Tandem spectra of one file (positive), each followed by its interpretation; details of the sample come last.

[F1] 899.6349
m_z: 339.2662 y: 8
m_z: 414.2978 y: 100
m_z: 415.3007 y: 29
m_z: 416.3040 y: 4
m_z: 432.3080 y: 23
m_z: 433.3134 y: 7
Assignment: Ion formula C52H87N2O10+; adduct and structure open. Estimated probability 1.00. RT 5.0 min.
Possible structures for C26H43NO5 [2M+H]+ (probability): Glycoursodeoxycholic acid, CC(CCC(=O)NCC(=O)O)C1CCC2C3C(O)CC4CC(O)CCC4(C)C3CCC12C: 0.30; glycodeoxycholic acid, CC(CCC(=O)NCC(=O)O)C1CCC2C3CCC4CC(O)CCC4(C)C3CC(O)C12C: 0.06; Glycohyodeoxycholic acid, CC(CCC(=O)NCC(=O)O)C1CCC2C3CC(O)C4CC(O)CCC4(C)C3CCC12C: 0.05; something else: 0.59

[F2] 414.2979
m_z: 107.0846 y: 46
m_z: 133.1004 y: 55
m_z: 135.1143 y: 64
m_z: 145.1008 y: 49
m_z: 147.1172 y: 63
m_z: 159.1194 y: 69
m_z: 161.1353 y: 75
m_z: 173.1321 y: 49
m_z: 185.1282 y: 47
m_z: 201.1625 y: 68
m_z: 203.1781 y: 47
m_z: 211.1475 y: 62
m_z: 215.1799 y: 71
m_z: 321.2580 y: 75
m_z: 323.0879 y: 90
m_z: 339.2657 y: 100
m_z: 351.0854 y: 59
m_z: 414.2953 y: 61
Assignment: Ion formula C26H40NO3+; adduct and structure open. Estimated probability 0.98. RT 5.1 min.

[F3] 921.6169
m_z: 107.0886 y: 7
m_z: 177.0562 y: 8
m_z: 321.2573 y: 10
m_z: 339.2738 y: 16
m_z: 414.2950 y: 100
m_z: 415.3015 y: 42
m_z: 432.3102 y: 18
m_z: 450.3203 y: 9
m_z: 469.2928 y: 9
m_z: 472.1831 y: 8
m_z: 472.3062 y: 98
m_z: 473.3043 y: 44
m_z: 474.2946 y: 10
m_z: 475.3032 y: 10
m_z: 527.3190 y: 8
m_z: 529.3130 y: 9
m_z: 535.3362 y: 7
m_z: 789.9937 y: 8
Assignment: Ion formula C52H86N2NaO10+; adduct and structure open. This ion alone may not settle the call. Estimated probability 0.96. RT 5.2 min.

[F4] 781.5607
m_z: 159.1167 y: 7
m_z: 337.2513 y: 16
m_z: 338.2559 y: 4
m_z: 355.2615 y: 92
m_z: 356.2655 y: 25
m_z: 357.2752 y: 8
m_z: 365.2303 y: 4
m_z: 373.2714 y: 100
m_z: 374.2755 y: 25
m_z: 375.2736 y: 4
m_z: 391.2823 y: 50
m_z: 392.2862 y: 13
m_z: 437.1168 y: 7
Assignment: Ion formula C48H77O8+; adduct and structure open. Estimated probability 1.00. RT 5.2 min.

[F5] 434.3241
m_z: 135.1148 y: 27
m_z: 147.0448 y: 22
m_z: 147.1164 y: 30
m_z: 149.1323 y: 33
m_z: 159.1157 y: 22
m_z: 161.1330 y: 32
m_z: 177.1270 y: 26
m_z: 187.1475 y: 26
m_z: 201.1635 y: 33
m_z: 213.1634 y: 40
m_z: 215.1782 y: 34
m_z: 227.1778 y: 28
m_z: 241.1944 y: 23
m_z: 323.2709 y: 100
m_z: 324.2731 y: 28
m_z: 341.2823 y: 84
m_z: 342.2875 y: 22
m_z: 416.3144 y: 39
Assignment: Level 3: C26H43NO4 | [M+H]+ | Glycolithocholic acid or isomer | CC(CCC(=O)NCC(=O)O)C1CCC2C3CCC4CC(O)CCC4(C)C3CCC12C. RT 5.7 min.

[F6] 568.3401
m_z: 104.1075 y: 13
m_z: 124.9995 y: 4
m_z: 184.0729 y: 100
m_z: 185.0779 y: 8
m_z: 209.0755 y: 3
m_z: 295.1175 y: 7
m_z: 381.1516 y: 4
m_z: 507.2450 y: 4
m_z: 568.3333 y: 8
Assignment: LPC 22:6, C30H50NO7P, [M+H]+; lysophosphatidylcholine by its class-specific fragments. Double-bond position and branching are not determined. RT 5.8 min.

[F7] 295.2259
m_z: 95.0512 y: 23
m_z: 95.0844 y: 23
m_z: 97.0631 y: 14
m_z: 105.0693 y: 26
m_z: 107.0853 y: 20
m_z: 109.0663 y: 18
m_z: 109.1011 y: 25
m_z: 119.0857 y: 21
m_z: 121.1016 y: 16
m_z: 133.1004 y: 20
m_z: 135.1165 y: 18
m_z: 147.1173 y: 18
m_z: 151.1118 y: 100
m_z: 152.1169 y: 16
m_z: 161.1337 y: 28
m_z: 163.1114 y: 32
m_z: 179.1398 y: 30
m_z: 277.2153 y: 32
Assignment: Ion formula C18H31O3+; adduct and structure open. Estimated probability 1.00. RT 6.2 min.

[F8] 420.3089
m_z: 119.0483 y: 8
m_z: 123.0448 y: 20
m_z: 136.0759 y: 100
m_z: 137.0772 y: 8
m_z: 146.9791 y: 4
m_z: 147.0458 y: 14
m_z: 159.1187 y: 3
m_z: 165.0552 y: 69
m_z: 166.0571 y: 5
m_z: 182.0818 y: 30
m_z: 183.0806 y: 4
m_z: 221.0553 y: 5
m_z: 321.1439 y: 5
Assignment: Neutral formula C25H41NO4 ([M+H]+); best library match Tyr-C16:0, SMILES CCCCCCCCCCCCCCCC(=O)NC(Cc1ccc(O)cc1)C(=O)O. Chain, branch and double-bond positions are not determined. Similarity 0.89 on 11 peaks. RT 6.8 min.

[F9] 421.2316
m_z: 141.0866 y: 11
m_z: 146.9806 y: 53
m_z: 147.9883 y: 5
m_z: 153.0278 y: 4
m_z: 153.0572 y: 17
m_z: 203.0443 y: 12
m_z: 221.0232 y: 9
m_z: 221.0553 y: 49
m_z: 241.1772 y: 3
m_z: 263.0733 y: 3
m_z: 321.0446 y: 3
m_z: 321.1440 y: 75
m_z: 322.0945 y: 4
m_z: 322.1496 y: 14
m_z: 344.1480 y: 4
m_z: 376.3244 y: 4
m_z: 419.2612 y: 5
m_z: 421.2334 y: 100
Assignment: Formula C18H39O7P, ion [M+Na]+. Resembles Tri(butoxyethyl)phosphate (CCCCOCCOP(=O)(OCCOCCCC)OCCOCCCC) but not peak for peak; possibly an isomer. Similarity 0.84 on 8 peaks. RT 9.2 min.

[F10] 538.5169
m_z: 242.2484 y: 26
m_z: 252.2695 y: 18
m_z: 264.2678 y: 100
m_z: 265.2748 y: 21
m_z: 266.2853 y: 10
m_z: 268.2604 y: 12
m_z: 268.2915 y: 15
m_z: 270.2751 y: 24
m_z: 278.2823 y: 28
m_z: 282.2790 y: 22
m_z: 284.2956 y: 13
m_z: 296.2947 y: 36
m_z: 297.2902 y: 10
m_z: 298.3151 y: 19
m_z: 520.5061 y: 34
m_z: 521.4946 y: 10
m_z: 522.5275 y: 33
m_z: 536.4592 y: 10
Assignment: Lipid: Cer 18:1;O2/16:0 (C34H67NO3, [M+H]+). RT 9.4 min.

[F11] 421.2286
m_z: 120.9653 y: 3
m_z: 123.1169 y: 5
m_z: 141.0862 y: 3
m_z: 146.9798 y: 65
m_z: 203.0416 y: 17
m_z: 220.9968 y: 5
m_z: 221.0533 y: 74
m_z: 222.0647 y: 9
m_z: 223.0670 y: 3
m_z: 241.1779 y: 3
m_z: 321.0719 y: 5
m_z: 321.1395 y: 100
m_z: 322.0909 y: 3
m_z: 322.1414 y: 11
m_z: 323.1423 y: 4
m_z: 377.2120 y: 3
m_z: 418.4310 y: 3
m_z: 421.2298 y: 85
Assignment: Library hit: Tri(butoxyethyl)phosphate; C18H39O7P; [M+Na]+; CCCCOCCOP(=O)(OCCOCCCC)OCCOCCCC. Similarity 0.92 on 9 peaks. RT 9.8 min.

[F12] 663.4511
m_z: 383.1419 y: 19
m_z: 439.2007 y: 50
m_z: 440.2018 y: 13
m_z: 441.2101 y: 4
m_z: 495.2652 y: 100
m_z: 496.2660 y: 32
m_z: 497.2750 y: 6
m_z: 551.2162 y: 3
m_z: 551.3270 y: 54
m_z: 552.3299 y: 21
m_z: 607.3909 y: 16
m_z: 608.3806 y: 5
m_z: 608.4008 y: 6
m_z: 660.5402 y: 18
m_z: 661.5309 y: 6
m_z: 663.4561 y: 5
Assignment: Neutral formula C42H63O4P ([M+H]+); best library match Tris(2,4-di-tert-butylphenyl)phosphate, SMILES CC(C)(C)c1ccc(OP(=O)(Oc2ccc(C(C)(C)C)cc2C(C)(C)C)Oc2ccc(C(C)(C)C)cc2C(C)(C)C)c(C(C)(C)C)c1. Isomers are not excluded. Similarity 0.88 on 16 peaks. RT 9.9 min.

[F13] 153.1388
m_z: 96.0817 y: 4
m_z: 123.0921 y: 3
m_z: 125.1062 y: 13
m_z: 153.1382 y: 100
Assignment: Ion formula C9H17N2+; adduct and structure open. Estimated probability 1.00. RT 10.0 min.

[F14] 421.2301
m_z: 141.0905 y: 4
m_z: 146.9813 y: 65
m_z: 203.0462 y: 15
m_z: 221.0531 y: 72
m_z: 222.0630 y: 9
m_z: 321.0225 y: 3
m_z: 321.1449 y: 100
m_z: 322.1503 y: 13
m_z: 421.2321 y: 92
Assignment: C18H39NaO7P+; most likely C18H39O7P as [M+Na]+. No structure assigned. Class: Organic phosphoric acids and derivatives. Estimated probability 0.98. RT 10.2 min.
Possible structures for C18H39O7P [M+Na]+ (probability): Tri(butoxyethyl)phosphate, CCCCOCCOP(=O)(OCCOCCCC)OCCOCCCC: 0.17; something else: 0.83

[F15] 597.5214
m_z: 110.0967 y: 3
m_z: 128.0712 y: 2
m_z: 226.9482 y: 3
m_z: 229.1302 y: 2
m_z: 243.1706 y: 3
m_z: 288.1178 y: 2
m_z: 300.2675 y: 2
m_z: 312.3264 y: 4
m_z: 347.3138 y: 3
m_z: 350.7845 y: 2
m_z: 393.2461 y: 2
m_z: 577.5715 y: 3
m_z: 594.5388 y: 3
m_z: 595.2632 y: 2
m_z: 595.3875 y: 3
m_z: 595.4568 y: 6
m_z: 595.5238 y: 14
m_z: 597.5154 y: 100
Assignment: No confident match or formula. RT 10.3 min.

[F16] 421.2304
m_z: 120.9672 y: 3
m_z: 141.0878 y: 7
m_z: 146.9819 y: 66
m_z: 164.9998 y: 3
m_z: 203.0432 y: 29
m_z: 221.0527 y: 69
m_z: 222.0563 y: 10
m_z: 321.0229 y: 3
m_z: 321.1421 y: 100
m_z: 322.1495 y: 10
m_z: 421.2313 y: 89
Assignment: Ion formula C18H39NaO7P+; adduct and structure open. Estimated probability 1.00. RT 10.8 min.

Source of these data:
Source given for the study: animalia
Mass spectrometer: maXis
Preparation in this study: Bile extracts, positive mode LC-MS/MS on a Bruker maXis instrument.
Sample metadata: material: feces; method: positive mode LC-MS/MS, maXis
Title: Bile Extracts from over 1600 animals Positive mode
